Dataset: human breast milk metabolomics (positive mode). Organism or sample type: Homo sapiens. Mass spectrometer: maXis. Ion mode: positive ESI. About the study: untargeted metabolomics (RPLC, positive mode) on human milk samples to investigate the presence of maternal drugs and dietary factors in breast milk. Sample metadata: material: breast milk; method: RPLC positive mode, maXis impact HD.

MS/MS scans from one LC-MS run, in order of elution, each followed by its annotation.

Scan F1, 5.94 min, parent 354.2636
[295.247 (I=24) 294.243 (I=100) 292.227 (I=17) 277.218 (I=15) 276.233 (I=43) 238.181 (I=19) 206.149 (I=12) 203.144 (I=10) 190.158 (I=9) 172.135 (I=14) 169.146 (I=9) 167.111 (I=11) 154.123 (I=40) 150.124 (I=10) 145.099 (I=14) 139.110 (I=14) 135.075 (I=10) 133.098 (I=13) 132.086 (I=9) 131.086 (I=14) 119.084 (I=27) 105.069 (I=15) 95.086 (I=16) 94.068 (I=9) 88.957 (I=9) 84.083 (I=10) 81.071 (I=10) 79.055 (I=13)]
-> The ion is C20H36NO4+. Confidence 0.96.
Annotated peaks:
- 79.055: C6H7+
- 81.071: C6H9+
- 95.086: C7H11+
- 105.069: C8H9+
- 119.084: C9H11+
- 131.086: C10H11+
- 154.123: C9H16NO+
- 172.135: C9H18NO2+
- 190.158: C13H20N+
- 238.181: C14H24NO2+
- 276.233: C18H30NO+ (C2H6O3 lost)
- 277.218: C18H29O2+ (C2H7NO2 lost)
- 292.227: C18H30NO2+ (C2H6O2 lost)
- 294.243: C18H32NO2+ (C2H4O2 lost)

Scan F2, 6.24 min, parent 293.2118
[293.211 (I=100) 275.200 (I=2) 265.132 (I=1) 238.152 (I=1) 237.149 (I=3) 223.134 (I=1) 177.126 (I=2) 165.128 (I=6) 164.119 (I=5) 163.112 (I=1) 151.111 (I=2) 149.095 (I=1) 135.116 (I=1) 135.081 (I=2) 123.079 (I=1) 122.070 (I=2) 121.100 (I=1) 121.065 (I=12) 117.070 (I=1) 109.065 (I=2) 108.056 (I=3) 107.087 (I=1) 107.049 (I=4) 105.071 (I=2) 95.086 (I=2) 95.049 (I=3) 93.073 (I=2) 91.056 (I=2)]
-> The ion is C18H29O3+. Confidence 0.99.
Annotated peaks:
- 95.049: C6H7O+
- 95.086: C7H11+
- 105.071: C8H9+
- 107.049: C7H7O+
- 107.087: C8H11+
- 109.065: C7H9O+
- 117.070: C9H9+
- 121.065: C8H9O+
- 135.081: C9H11O+
- 135.116: C10H15+
- 149.095: C10H13O+
- 151.111: C10H15O+
- 163.112: C11H15O+
- 165.128: C11H17O+
- 177.126: C12H17O+
- 223.134: C13H19O3+ (C5H10 lost)
- 237.149: C14H21O3+ (C4H8 lost)
- 275.200: C18H27O2+ (H2O lost)
- 293.211: C18H29O3+ (precursor)

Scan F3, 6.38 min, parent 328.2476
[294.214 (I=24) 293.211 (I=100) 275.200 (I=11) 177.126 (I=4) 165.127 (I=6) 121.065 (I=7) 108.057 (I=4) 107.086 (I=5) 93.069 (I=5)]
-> Ion C18H34NO4+, likely [M+NH4]+ of C18H30O4; structure open. Confidence 0.97.
Annotated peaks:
- 93.069: C7H9+
- 107.086: C8H11+
- 121.065: C8H9O+
- 165.127: C11H17O+
- 177.126: C12H17O+
- 275.200: C18H27O2+ (2 H2O + NH3 lost)
- 293.211: C18H29O3+ (H2O + NH3 lost)

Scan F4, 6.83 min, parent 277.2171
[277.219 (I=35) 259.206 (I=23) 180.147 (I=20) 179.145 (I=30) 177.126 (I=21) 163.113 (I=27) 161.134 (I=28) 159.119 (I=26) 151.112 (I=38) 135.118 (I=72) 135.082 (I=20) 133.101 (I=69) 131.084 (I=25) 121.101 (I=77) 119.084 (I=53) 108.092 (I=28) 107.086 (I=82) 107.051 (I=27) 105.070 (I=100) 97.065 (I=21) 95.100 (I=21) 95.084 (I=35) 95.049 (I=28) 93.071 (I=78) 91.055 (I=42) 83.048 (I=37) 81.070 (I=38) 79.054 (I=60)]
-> The ion is C18H29O2+. Confidence 1.00.
Annotated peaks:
- 79.054: C6H7+
- 81.070: C6H9+
- 83.048: C5H7O+
- 91.055: C7H7+
- 93.071: C7H9+
- 95.049: C6H7O+
- 95.084: C7H11+
- 97.065: C6H9O+
- 105.070: C8H9+
- 107.086: C8H11+
- 119.084: C9H11+
- 121.101: C9H13+
- 133.101: C10H13+
- 135.082: C9H11O+
- 135.118: C10H15+
- 151.112: C10H15O+
- 159.119: C12H15+
- 161.134: C12H17+
- 163.113: C11H15O+
- 177.126: C12H17O+
- 179.145: C12H19O+ (C6H10O lost)
- 259.206: C18H27O+ (H2O lost)
- 277.219: C18H29O2+ (precursor)

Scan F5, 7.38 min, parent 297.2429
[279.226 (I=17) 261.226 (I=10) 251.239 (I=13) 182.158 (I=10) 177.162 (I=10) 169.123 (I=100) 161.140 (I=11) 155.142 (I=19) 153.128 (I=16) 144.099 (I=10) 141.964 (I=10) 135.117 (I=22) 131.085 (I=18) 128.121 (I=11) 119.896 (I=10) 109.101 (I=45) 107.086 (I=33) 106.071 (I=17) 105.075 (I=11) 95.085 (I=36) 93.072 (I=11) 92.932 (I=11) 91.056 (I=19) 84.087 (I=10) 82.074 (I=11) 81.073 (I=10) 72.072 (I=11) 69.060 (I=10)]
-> The ion is C18H33O3+. Confidence 0.97.
Annotated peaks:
- 91.056: C7H7+
- 95.085: C7H11+
- 107.086: C8H11+
- 109.101: C8H13+
- 131.085: C10H11+
- 135.117: C10H15+
- 153.128: C10H17O+
- 169.123: C10H17O2+
- 251.239: C17H31O+ (CH2O2 lost)

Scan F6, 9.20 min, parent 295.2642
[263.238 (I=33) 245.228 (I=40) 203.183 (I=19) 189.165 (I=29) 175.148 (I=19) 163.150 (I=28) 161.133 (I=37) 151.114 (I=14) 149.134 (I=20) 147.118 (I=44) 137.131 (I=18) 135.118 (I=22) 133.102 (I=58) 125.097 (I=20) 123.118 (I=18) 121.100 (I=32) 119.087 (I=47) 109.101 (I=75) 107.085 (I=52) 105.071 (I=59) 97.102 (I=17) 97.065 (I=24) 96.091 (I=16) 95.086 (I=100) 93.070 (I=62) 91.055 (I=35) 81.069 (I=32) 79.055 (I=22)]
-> The ion is C19H35O2+. Confidence 1.00.
Annotated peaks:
- 79.055: C6H7+
- 81.069: C6H9+
- 91.055: C7H7+
- 93.070: C7H9+
- 95.086: C7H11+
- 97.065: C6H9O+
- 97.102: C7H13+
- 105.071: C8H9+
- 107.085: C8H11+
- 109.101: C8H13+
- 119.087: C9H11+
- 121.100: C9H13+
- 123.118: C9H15+
- 125.097: C8H13O+
- 133.102: C10H13+
- 135.118: C10H15+
- 137.131: C10H17+
- 147.118: C11H15+
- 149.134: C11H17+
- 161.133: C12H17+
- 245.228: C18H29+ (CH6O2 lost)
- 263.238: C18H31O+ (CH4O lost)
